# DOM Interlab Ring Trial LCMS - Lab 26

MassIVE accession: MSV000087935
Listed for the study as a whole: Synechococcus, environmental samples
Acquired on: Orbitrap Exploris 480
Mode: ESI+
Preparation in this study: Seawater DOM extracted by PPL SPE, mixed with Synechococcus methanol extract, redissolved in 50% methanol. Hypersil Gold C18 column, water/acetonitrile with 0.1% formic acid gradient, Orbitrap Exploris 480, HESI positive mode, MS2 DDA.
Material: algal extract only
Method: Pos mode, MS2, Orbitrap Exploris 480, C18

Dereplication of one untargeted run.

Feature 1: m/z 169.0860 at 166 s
109.065|1.000 [C7H9O+ (C2H4O2 lost)] 169.086|0.522 [C9H13O3+ precursor] 123.080|0.490 [C8H11O+ (CH2O2 lost)] 81.070|0.250 [C6H9+ (C3H4O3 lost)]
141.091|0.106 [C8H13O2+ (CO lost)] 111.044|0.105 [C6H7O2+ (C3H6O lost)] 151.076|0.097 [C9H11O2+ (H2O lost)] 127.075|0.095 [C7H11O2+ (C2H2O lost)]
95.085|0.083 [C7H11+ (C2H2O3 lost)] 123.117|0.064 109.101|0.060 43.018|0.055 [C2H3O+ (C7H10O2 lost)]
51.901|0.048 99.080|0.048 [C6H11O+ (C3H2O2 lost)] 99.045|0.047 [C5H7O2+ (C4H6O lost)] 86.956|0.045
151.112|0.045 127.972|0.044
What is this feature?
Likely formula C9H12O3 ([M+H]+, ion C9H13O3+).
Candidates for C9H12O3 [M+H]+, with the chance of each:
- 3-methyl-2-(3-oxobutyl)-2H-furan-5-one, CC(=O)CCC1OC(=O)C=C1C: 27%
- 3,5-dimethyl-5-(2-oxopropyl)furan-2-one, CC(=O)CC1(C)C=C(C)C(=O)O1: 14%
- CC(=O)CCC1=C(C)COC1=O (in silico): 5%
- other: 54%

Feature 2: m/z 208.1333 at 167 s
208.133|1.000 [C12H18NO2+ precursor] 190.123|0.611 [C12H16NO+ (H2O lost)] 202.078|0.134 162.128|0.128 [C11H16N+ (CH2O2 lost)]
184.969|0.095 203.085|0.022
Identity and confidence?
Composition C12H18NO2+; not identified further.

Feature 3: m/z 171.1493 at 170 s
171.149|1.000 [C9H19N2O+ precursor] 89.071|0.339 [C3H9N2O+ (C6H10 lost)] 72.044|0.160 [C3H6NO+ (C6H13N lost)] 46.065|0.124 [C2H8N+ (C7H11NO lost)]
83.085|0.079 [C6H11+ (C3H8N2O lost)] 148.019|0.067 88.953|0.039 147.945|0.039
111.044|0.038 153.055|0.028 153.091|0.025 69.070|0.025 [C5H9+ (C4H10N2O lost)]
130.008|0.025 125.096|0.025 [C8H13O+ (CH6N2 lost)] 107.086|0.022 [C8H11+ (CH8N2O lost)] 111.080|0.019 [C7H11O+ (C2H8N2 lost)]
97.007|0.018 97.101|0.017 [C7H13+ (C2H6N2O lost)]
Best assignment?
Likely formula C9H18N2O ([M+H]+, ion C9H19N2O+).
Candidates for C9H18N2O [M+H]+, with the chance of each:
- 3-Cyclohexyl-1,1-dimethylurea, CN(C)C(=O)NC1CCCCC1: 45%
- other: 55%

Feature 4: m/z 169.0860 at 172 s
109.065|1.000 [C7H9O+ (C2H4O2 lost)] 169.086|0.669 [C9H13O3+ precursor] 123.080|0.464 [C8H11O+ (CH2O2 lost)] 81.070|0.267 [C6H9+ (C3H4O3 lost)]
111.044|0.150 [C6H7O2+ (C3H6O lost)] 151.075|0.141 [C9H11O2+ (H2O lost)] 127.076|0.118 [C7H11O2+ (C2H2O lost)] 95.086|0.105 [C7H11+ (C2H2O3 lost)]
151.123|0.095 141.091|0.094 [C8H13O2+ (CO lost)] 123.117|0.090 152.107|0.081
146.023|0.078 124.076|0.063 151.112|0.056 151.039|0.053
113.963|0.045 99.080|0.045 [C6H11O+ (C3H2O2 lost)]
Best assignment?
Likely formula C9H12O3 ([M+H]+, ion C9H13O3+).
Candidates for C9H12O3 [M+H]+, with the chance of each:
- 3-methyl-2-(3-oxobutyl)-2H-furan-5-one, CC(=O)CCC1OC(=O)C=C1C: 22%
- 3,5-dimethyl-5-(2-oxopropyl)furan-2-one, CC(=O)CC1(C)C=C(C)C(=O)O1: 10%
- CC(=O)CCC1=C(C)COC1=O (in silico): 5%
- other: 63%

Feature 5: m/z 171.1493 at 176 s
171.149|1.000 [C9H19N2O+ precursor] 89.071|0.366 [C3H9N2O+ (C6H10 lost)] 72.044|0.145 [C3H6NO+ (C6H13N lost)] 46.065|0.122 [C2H8N+ (C7H11NO lost)]
148.019|0.079 83.085|0.067 [C6H11+ (C3H8N2O lost)] 88.953|0.036 111.044|0.033
111.080|0.033 [C7H11O+ (C2H8N2 lost)] 148.977|0.031 97.007|0.030 130.008|0.028
147.945|0.028 93.070|0.024 [C7H9+ (C2H10N2O lost)] 153.091|0.022 125.096|0.021 [C8H13O+ (CH6N2 lost)]
120.023|0.019 112.937|0.016
Best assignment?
Likely formula C9H18N2O ([M+H]+, ion C9H19N2O+).
Candidates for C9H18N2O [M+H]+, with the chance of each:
- 3-Cyclohexyl-1,1-dimethylurea, CN(C)C(=O)NC1CCCCC1: 45%
- other: 55%

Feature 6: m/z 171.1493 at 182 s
171.149|1.000 [C9H19N2O+ precursor] 89.071|0.321 [C3H9N2O+ (C6H10 lost)] 46.065|0.115 [C2H8N+ (C7H11NO lost)] 72.044|0.109 [C3H6NO+ (C6H13N lost)]
148.019|0.099 125.096|0.084 [C8H13O+ (CH6N2 lost)] 83.085|0.073 [C6H11+ (C3H8N2O lost)] 111.080|0.063 [C7H11O+ (C2H8N2 lost)]
107.086|0.037 [C8H11+ (CH8N2O lost)] 88.953|0.035 147.945|0.035 130.008|0.033
153.091|0.024 97.008|0.023 125.060|0.022 106.963|0.022
111.044|0.021 43.018|0.020 [C2H3O+ (C7H16N2 lost)]
Identity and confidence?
Likely formula C9H18N2O ([M+H]+, ion C9H19N2O+).
Candidates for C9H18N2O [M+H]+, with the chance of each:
- 3-Cyclohexyl-1,1-dimethylurea, CN(C)C(=O)NC1CCCCC1: 44%
- other: 56%

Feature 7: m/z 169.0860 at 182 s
109.065|1.000 [C7H9O+ (C2H4O2 lost)] 169.086|0.550 [C9H13O3+ precursor] 123.081|0.446 [C8H11O+ (CH2O2 lost)] 81.070|0.247 [C6H9+ (C3H4O3 lost)]
151.076|0.142 [C9H11O2+ (H2O lost)] 111.044|0.107 [C6H7O2+ (C3H6O lost)] 127.075|0.094 [C7H11O2+ (C2H2O lost)] 141.091|0.076 [C8H13O2+ (CO lost)]
123.117|0.065 43.018|0.058 [C2H3O+ (C7H10O2 lost)] 86.956|0.056 99.080|0.047 [C6H11O+ (C3H2O2 lost)]
95.085|0.037 149.055|0.036 54.928|0.035 43.012|0.032
Annotation?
Likely formula C9H12O3 ([M+H]+, ion C9H13O3+).
Candidates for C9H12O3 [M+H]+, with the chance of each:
- 3-methyl-2-(3-oxobutyl)-2H-furan-5-one, CC(=O)CCC1OC(=O)C=C1C: 27%
- 3,5-dimethyl-5-(2-oxopropyl)furan-2-one, CC(=O)CC1(C)C=C(C)C(=O)O1: 14%
- CC(=O)CCC1=C(C)COC1=O (in silico): 5%
- other: 54%

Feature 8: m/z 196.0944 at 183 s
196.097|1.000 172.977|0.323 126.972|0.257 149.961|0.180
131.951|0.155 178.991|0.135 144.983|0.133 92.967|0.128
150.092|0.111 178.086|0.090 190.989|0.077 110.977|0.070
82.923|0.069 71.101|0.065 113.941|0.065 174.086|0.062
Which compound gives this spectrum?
No confident match or formula.

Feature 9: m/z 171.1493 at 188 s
171.149|1.000 [C9H19N2O+ precursor] 89.071|0.343 [C3H9N2O+ (C6H10 lost)] 72.044|0.176 [C3H6NO+ (C6H13N lost)] 97.028|0.154
46.065|0.139 [C2H8N+ (C7H11NO lost)] 148.019|0.100 83.085|0.075 [C6H11+ (C3H8N2O lost)] 157.049|0.054
130.008|0.052 88.952|0.042 125.096|0.038 [C8H13O+ (CH6N2 lost)] 147.945|0.030
111.080|0.030 [C7H11O+ (C2H8N2 lost)] 153.091|0.028 69.070|0.027 [C5H9+ (C4H10N2O lost)] 111.044|0.024
79.054|0.021 [C6H7+ (C3H12N2O lost)] 97.008|0.020
Annotation?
Likely formula C9H18N2O ([M+H]+, ion C9H19N2O+).
Candidates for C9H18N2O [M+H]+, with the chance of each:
- 3-Cyclohexyl-1,1-dimethylurea, CN(C)C(=O)NC1CCCCC1: 44%
- other: 56%

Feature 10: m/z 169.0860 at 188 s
109.065|1.000 [C7H9O+ (C2H4O2 lost)] 169.086|0.597 [C9H13O3+ precursor] 123.080|0.591 [C8H11O+ (CH2O2 lost)] 81.070|0.294 [C6H9+ (C3H4O3 lost)]
151.076|0.210 [C9H11O2+ (H2O lost)] 111.044|0.161 [C6H7O2+ (C3H6O lost)] 95.086|0.146 [C7H11+ (C2H2O3 lost)] 141.091|0.138 [C8H13O2+ (CO lost)]
127.075|0.136 [C7H11O2+ (C2H2O lost)] 151.039|0.128 43.018|0.084 [C2H3O+ (C7H10O2 lost)] 83.049|0.076 [C5H7O+ (C4H6O2 lost)]
137.036|0.068 85.065|0.057 [C5H9O+ (C4H4O2 lost)] 146.041|0.055 86.956|0.052
154.110|0.051 97.065|0.050 [C6H9O+ (C3H4O2 lost)]
What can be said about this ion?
Likely formula C9H12O3 ([M+H]+, ion C9H13O3+).
Candidates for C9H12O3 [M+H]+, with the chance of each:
- 3-methyl-2-(3-oxobutyl)-2H-furan-5-one, CC(=O)CCC1OC(=O)C=C1C: 11%
- 3,5-dimethyl-5-(2-oxopropyl)furan-2-one, CC(=O)CC1(C)C=C(C)C(=O)O1: 4%
- 8-oxaspiro[4.5]decane-7,9-dione, O=C1CC2(CCCC2)CC(=O)O1: 3%
- other: 82%

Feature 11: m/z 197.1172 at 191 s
197.117|1.000 [C11H17O3+ precursor] 179.107|0.582 [C11H15O2+ (H2O lost)] 137.096|0.308 [C9H13O+ (C2H4O2 lost)] 135.117|0.251 [C10H15+ (CH2O3 lost)]
161.096|0.204 [C11H13O+ (2 H2O lost)] 107.086|0.197 [C8H11+ (C3H6O3 lost)] 133.101|0.193 [C10H13+ (CH2O2 + H2O lost)] 137.060|0.127 [C8H9O2+ (C3H8O lost)]
179.154|0.126 179.117|0.123 95.086|0.121 [C7H11+ (C4H6O3 lost)] 151.075|0.105 [C9H11O2+ (C2H6O lost)]
109.101|0.103 [C8H13+ (C3H4O3 lost)] 123.092|0.102 119.086|0.100 [C9H11+ (C2H6O3 lost)] 109.065|0.097 [C7H9O+ (C4H8O2 lost)]
151.112|0.094 [C10H15O+ (CH2O2 lost)] 123.080|0.086 [C8H11O+ (C3H6O2 lost)]
Identity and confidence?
Formula C11H16O3, ion [M+H]+. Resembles Loliolide (CC1(C)CC(O)CC2(C)OC(=O)C=C12) but not peak for peak; possibly an isomer. (Organoheterocyclic compounds > Benzofurans)

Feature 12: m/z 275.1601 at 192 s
132.102|1.000 [C6H14NO2+ (C6H9NO3 lost)] 202.078|0.577 86.096|0.406 [C5H12N+ (C7H11NO5 lost)] 72.081|0.384 [C4H10N+]
275.161|0.365 [C12H23N2O5+ precursor] 144.066|0.275 [C6H10NO3+ (C6H13NO2 lost)] 84.044|0.273 [C4H6NO+ (C8H17NO4 lost)] 258.134|0.157 [C12H20NO5+ (NH3 lost)]
203.084|0.117 198.112|0.115 [C10H16NO3+ (C2H7NO2 lost)] 116.071|0.047 [C5H10NO2+ (C7H13NO3 lost)] 212.129|0.037
Identity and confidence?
Likely formula C12H22N2O5 ([M+H]+, ion C12H23N2O5+). Class: Carboxylic acids and derivatives.
Candidates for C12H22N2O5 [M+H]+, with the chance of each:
- COC(=O)C(N)CCC(=O)NC(CC(C)C)C(=O)O (in silico): 8%
- CCC(C)C(NC(=O)CCC(N)C(=O)OC)C(=O)O (in silico): 3%
- other: 89%

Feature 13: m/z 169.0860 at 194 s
109.065|1.000 [C7H9O+ (C2H4O2 lost)] 169.086|0.494 [C9H13O3+ precursor] 123.080|0.402 [C8H11O+ (CH2O2 lost)] 111.044|0.312 [C6H7O2+ (C3H6O lost)]
151.075|0.283 [C9H11O2+ (H2O lost)] 81.070|0.224 [C6H9+ (C3H4O3 lost)] 127.075|0.095 [C7H11O2+ (C2H2O lost)] 141.091|0.092 [C8H13O2+ (CO lost)]
123.117|0.080 95.086|0.072 [C7H11+ (C2H2O3 lost)] 43.018|0.068 [C2H3O+ (C7H10O2 lost)] 99.044|0.047 [C5H7O2+ (C4H6O lost)]
109.101|0.038 97.065|0.036 95.049|0.032 44.059|0.031
151.140|0.031 113.963|0.030
Best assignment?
Composition C9H13O3+; not identified further.
Candidates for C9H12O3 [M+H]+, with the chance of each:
- 3-methyl-2-(3-oxobutyl)-2H-furan-5-one, CC(=O)CCC1OC(=O)C=C1C: 9%
- Epoxyoxophorone, CC1(C)CC(=O)C2OC2(C)C1=O: 4%
- 2-(3-oxobutyl)cyclopentane-1,3-dione, CC(=O)CCC1C(=O)CCC1=O: 3%
- CC(=O)CCC1=C(C)COC1=O (in silico): 3%
- other: 81%

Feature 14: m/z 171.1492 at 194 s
171.149|1.000 [C9H19N2O+ precursor] 89.071|0.329 [C3H9N2O+ (C6H10 lost)] 72.044|0.153 [C3H6NO+ (C6H13N lost)] 46.065|0.115 [C2H8N+ (C7H11NO lost)]
148.018|0.076 83.085|0.053 [C6H11+ (C3H8N2O lost)] 125.096|0.052 [C8H13O+ (CH6N2 lost)] 130.008|0.044
111.044|0.041 88.953|0.041 153.091|0.033 147.945|0.029
111.080|0.026 [C7H11O+ (C2H8N2 lost)] 97.028|0.024 148.977|0.024 97.008|0.023
107.085|0.021 [C8H11+ (CH8N2O lost)] 120.024|0.020
Best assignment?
Likely formula C9H18N2O ([M+H]+, ion C9H19N2O+).
Candidates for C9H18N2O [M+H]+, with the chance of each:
- 3-Cyclohexyl-1,1-dimethylurea, CN(C)C(=O)NC1CCCCC1: 44%
- other: 56%

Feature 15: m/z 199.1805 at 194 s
74.096|1.000 [C4H12N+ (C7H11NO lost)] 199.181|0.942 [C11H23N2O+ precursor] 100.076|0.358 [C5H10NO+ (C6H13N lost)] 158.003|0.152
125.002|0.137 176.013|0.094 83.085|0.068 [C6H11+ (C5H12N2O lost)] 141.048|0.065
106.992|0.064 181.086|0.060 135.081|0.059 107.086|0.055 [C8H11+ (C3H12N2O lost)]
117.102|0.043 [C5H13N2O+ (C6H10 lost)] 167.082|0.040 153.092|0.038 163.076|0.038
139.076|0.036 72.044|0.034
Identity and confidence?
Likely formula C11H22N2O ([M+H]+, ion C11H23N2O+). Class: Organic carbonic acids and derivatives.
Candidates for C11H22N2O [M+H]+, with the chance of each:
- 3-cyclohexyl-1,1-diethylurea, CCN(CC)C(=O)NC1CCCCC1: 46%
- other: 54%

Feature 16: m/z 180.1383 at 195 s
162.128|1.000 [C11H16N+ (H2O lost)] 180.138|0.611 [C11H18NO+ precursor] 110.060|0.190 [C6H8NO+ (C5H10 lost)] 120.081|0.031
174.984|0.031
Identity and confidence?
Composition C11H18NO+; not identified further.

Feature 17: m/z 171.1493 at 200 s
171.149|1.000 [C9H19N2O+ precursor] 89.071|0.303 [C3H9N2O+ (C6H10 lost)] 148.018|0.122 72.044|0.120 [C3H6NO+ (C6H13N lost)]
115.123|0.112 [C6H15N2+ (C3H4O lost)] 46.065|0.094 [C2H8N+ (C7H11NO lost)] 83.086|0.048 [C6H11+ (C3H8N2O lost)] 125.096|0.042 [C8H13O+ (CH6N2 lost)]
88.952|0.038 130.008|0.033 111.080|0.032 [C7H11O+ (C2H8N2 lost)] 97.007|0.031
111.044|0.027 153.091|0.024 148.977|0.024 147.945|0.022
107.085|0.021 [C8H11+ (CH8N2O lost)] 93.070|0.021 [C7H9+ (C2H10N2O lost)]
Identity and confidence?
Likely formula C9H18N2O ([M+H]+, ion C9H19N2O+).

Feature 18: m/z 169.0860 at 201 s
109.065|1.000 [C7H9O+ (C2H4O2 lost)] 169.086|0.584 [C9H13O3+ precursor] 123.080|0.521 [C8H11O+ (CH2O2 lost)] 81.070|0.225 [C6H9+ (C3H4O3 lost)]
111.044|0.218 [C6H7O2+ (C3H6O lost)] 151.075|0.158 [C9H11O2+ (H2O lost)] 127.076|0.124 [C7H11O2+ (C2H2O lost)] 123.117|0.077
95.086|0.071 [C7H11+ (C2H2O3 lost)] 141.091|0.070 [C8H13O2+ (CO lost)] 105.070|0.052 [C8H9+ (CH2O2 + H2O lost)] 43.018|0.047 [C2H3O+ (C7H10O2 lost)]
99.044|0.040 111.080|0.039 126.156|0.037 56.965|0.037
99.080|0.034 71.049|0.033
Which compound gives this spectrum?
Likely formula C9H12O3 ([M+H]+, ion C9H13O3+).
Candidates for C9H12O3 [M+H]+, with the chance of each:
- 3-methyl-2-(3-oxobutyl)-2H-furan-5-one, CC(=O)CCC1OC(=O)C=C1C: 27%
- 3,5-dimethyl-5-(2-oxopropyl)furan-2-one, CC(=O)CC1(C)C=C(C)C(=O)O1: 14%
- CC(=O)CCC1=C(C)COC1=O (in silico): 5%
- other: 54%

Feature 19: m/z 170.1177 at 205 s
112.076|1.000 [C6H10NO+ (C3H6O lost)] 170.117|0.451 [C9H16NO2+ precursor] 84.081|0.038
What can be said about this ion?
Composition C9H16NO2+; not identified further.

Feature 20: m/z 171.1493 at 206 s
171.149|1.000 [C9H19N2O+ precursor] 97.065|0.425 [C6H9O+ (C3H10N2 lost)] 89.071|0.245 [C3H9N2O+ (C6H10 lost)] 72.044|0.166 [C3H6NO+ (C6H13N lost)]
46.065|0.115 [C2H8N+ (C7H11NO lost)] 148.018|0.105 83.085|0.074 [C6H11+ (C3H8N2O lost)] 139.075|0.067
111.080|0.056 [C7H11O+ (C2H8N2 lost)] 113.079|0.053 112.076|0.041 [C6H10NO+ (C3H9N lost)] 88.952|0.040
130.008|0.030 93.070|0.029 [C7H9+ (C2H10N2O lost)] 111.044|0.029 139.039|0.028
153.054|0.023 71.049|0.022 [C4H7O+ (C5H12N2 lost)]
Best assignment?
Likely formula C9H18N2O ([M+H]+, ion C9H19N2O+).

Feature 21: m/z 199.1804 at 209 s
199.181|1.000 [C11H23N2O+ precursor] 74.096|0.951 [C4H12N+ (C7H11NO lost)] 100.076|0.335 [C5H10NO+ (C6H13N lost)] 125.003|0.143
176.013|0.124 158.003|0.123 181.086|0.120 139.075|0.114
106.992|0.088 93.070|0.084 [C7H9+ (C4H14N2O lost)] 167.070|0.059 111.080|0.049 [C7H11O+ (C4H12N2 lost)]
83.085|0.048 [C6H11+ (C5H12N2O lost)] 114.971|0.045 153.091|0.045 117.102|0.033
111.044|0.033 121.065|0.032
Identity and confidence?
Likely formula C11H22N2O ([M+H]+, ion C11H23N2O+). Class: Organic carbonic acids and derivatives.
Candidates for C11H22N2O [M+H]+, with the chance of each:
- 3-cyclohexyl-1,1-diethylurea, CCN(CC)C(=O)NC1CCCCC1: 46%
- other: 54%

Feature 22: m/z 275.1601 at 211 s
146.118|1.000 [C7H16NO2+ (C5H7NO3 lost)] 86.096|0.975 [C5H12N+ (C7H11NO5 lost)] 275.160|0.301 [C12H23N2O5+ precursor] 84.044|0.193 [C4H6NO+ (C8H17NO4 lost)]
258.134|0.176 [C12H20NO5+ (NH3 lost)] 130.050|0.106 [C5H8NO3+ (C7H15NO2 lost)] 212.128|0.090 [C11H18NO3+ (CH5NO2 lost)] 184.133|0.059 [C10H18NO2+ (C2H5NO3 lost)]
198.112|0.057 [C10H16NO3+ (C2H7NO2 lost)] 202.078|0.053
Which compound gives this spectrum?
Level 3: related to the [M+H]+ ion of gamma-Glutamylleucine, CC(C)CC(NC(=O)CCC(N)C(=O)O)C(=O)O, with +CH2 (+14.0157 Da). That gives C12H22N2O5 ([M+H]+). Likely change: one more CH2 (methylated form or homolog).

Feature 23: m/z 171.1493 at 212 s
171.149|1.000 [C9H19N2O+ precursor] 89.071|0.320 [C3H9N2O+ (C6H10 lost)] 72.044|0.155 [C3H6NO+ (C6H13N lost)] 46.065|0.131 [C2H8N+ (C7H11NO lost)]
148.018|0.124 83.086|0.101 [C6H11+ (C3H8N2O lost)] 125.096|0.049 [C8H13O+ (CH6N2 lost)] 109.101|0.046 [C8H13+ (CH6N2O lost)]
130.008|0.044 88.952|0.041 153.091|0.035 71.049|0.034 [C4H7O+ (C5H12N2 lost)]
111.081|0.034 [C7H11O+ (C2H8N2 lost)] 55.054|0.032 [C4H7+ (C5H12N2O lost)] 97.101|0.030 [C7H13+ (C2H6N2O lost)] 97.065|0.024 [C6H9O+ (C3H10N2 lost)]
147.945|0.024 93.070|0.023 [C7H9+ (C2H10N2O lost)]
Best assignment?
Likely formula C9H18N2O ([M+H]+, ion C9H19N2O+).
Candidates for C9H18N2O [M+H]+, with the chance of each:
- 3-Cyclohexyl-1,1-dimethylurea, CN(C)C(=O)NC1CCCCC1: 44%
- other: 56%

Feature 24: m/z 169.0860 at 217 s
109.065|1.000 [C7H9O+ (C2H4O2 lost)] 169.086|0.599 [C9H13O3+ precursor] 123.080|0.478 [C8H11O+ (CH2O2 lost)] 81.070|0.295 [C6H9+ (C3H4O3 lost)]
111.044|0.233 [C6H7O2+ (C3H6O lost)] 127.076|0.146 [C7H11O2+ (C2H2O lost)] 151.075|0.123 [C9H11O2+ (H2O lost)] 141.091|0.106 [C8H13O2+ (CO lost)]
43.018|0.071 [C2H3O+ (C7H10O2 lost)] 151.112|0.059 95.086|0.047 [C7H11+ (C2H2O3 lost)] 123.117|0.046
111.081|0.041 [C7H11O+ (C2H2O2 lost)] 125.096|0.038 86.956|0.037 113.964|0.037
95.049|0.037 127.972|0.036
Identity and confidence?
Composition C9H13O3+; not identified further.

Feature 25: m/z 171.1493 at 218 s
171.149|1.000 [C9H19N2O+ precursor] 89.071|0.369 [C3H9N2O+ (C6H10 lost)] 72.044|0.173 [C3H6NO+ (C6H13N lost)] 46.065|0.128 [C2H8N+ (C7H11NO lost)]
148.018|0.119 111.080|0.073 [C7H11O+ (C2H8N2 lost)] 83.086|0.073 [C6H11+ (C3H8N2O lost)] 153.091|0.067
125.096|0.050 [C8H13O+ (CH6N2 lost)] 88.953|0.040 111.044|0.039 130.008|0.039
97.008|0.036 97.028|0.030 120.024|0.030 153.055|0.028
148.977|0.027 147.945|0.027
Identity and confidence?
Likely formula C9H18N2O ([M+H]+, ion C9H19N2O+).
Candidates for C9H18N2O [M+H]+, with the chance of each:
- 3-Cyclohexyl-1,1-dimethylurea, CN(C)C(=O)NC1CCCCC1: 44%
- other: 56%

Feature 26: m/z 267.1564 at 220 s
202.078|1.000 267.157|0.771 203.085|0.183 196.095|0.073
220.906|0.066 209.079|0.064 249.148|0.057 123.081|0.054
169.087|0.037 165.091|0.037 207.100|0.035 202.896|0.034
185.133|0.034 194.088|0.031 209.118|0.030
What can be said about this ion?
Unassigned.

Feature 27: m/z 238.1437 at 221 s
238.144|1.000 [C13H20NO3+ precursor] 220.133|0.573 [C13H18NO2+ (H2O lost)] 202.078|0.196 203.085|0.047
192.138|0.047 [C12H18NO+ (CH2O2 lost)]
Identity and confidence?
Composition C13H20NO3+; not identified further.

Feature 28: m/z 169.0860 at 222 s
109.065|1.000 [C7H9O+ (C2H4O2 lost)] 123.080|0.932 [C8H11O+ (CH2O2 lost)] 169.086|0.551 [C9H13O3+ precursor] 151.075|0.332 [C9H11O2+ (H2O lost)]
81.070|0.322 [C6H9+ (C3H4O3 lost)] 95.086|0.295 [C7H11+ (C2H2O3 lost)] 111.044|0.162 [C6H7O2+ (C3H6O lost)] 141.091|0.155 [C8H13O2+ (CO lost)]
127.075|0.131 [C7H11O2+ (C2H2O lost)] 43.018|0.079 [C2H3O+ (C7H10O2 lost)] 79.054|0.069 [C6H7+ (C3H6O3 lost)] 99.080|0.062 [C6H11O+ (C3H2O2 lost)]
105.070|0.061 [C8H9+ (CH2O2 + H2O lost)] 97.065|0.045 [C6H9O+ (C3H4O2 lost)] 113.060|0.041 [C6H9O2+ (C3H4O lost)] 123.117|0.040
86.956|0.034 55.054|0.034
Identity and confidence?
Likely formula C9H12O3 ([M+H]+, ion C9H13O3+).
Candidates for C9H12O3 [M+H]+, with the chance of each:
- 3-methyl-2-(3-oxobutyl)-2H-furan-5-one, CC(=O)CCC1OC(=O)C=C1C: 27%
- 3,5-dimethyl-5-(2-oxopropyl)furan-2-one, CC(=O)CC1(C)C=C(C)C(=O)O1: 14%
- CC(=O)CCC1=C(C)COC1=O (in silico): 5%
- other: 54%

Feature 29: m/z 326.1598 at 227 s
326.160|1.000 [C16H24NO6+ precursor] 280.154|0.719 [C15H22NO4+ (CH2O2 lost)] 202.078|0.217 207.138|0.120 [C13H19O2+ (C3H5NO4 lost)]
80.049|0.079 [C5H6N+] 262.144|0.074 [C15H20NO3+ (CH2O2 + H2O lost)] 175.112|0.072 [C12H15O+ (C4H9NO5 lost)] 95.085|0.067 [C7H11+]
203.106|0.062 [C13H15O2+ (C3H9NO4 lost)] 140.070|0.062 [C7H10NO2+ (C9H14O4 lost)] 161.096|0.061 [C11H13O+ (C5H11NO5 lost)] 234.149|0.055 [C14H20NO2+ (C2H4O4 lost)]
166.086|0.053 [C9H12NO2+ (C7H12O4 lost)] 248.128|0.052 [C14H18NO3+ (C2H6O3 lost)] 202.123|0.047 [C13H16NO+ (C3H8O5 lost)] 74.024|0.044
203.086|0.043 220.133|0.039 [C13H18NO2+ (C3H6O4 lost)]
What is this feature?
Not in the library, but it fragments like 3-Pyrrolidineacetic acid, 2-carboxy-4-[(1Z,3E,5R)-5-carboxy-1-methyl-1,3-hexadien-1-yl]-, (2S,3S,4S)- (CC(=CC=CC(C)C(=O)O)C1CNC(C(=O)O)C1CC(=O)O) offset by +14.0157 = +CH2. Likely C16H23NO6, observed as [M+H]+. Reads as one more CH2 (methylated form or homolog). The formula is firmer than the structure.
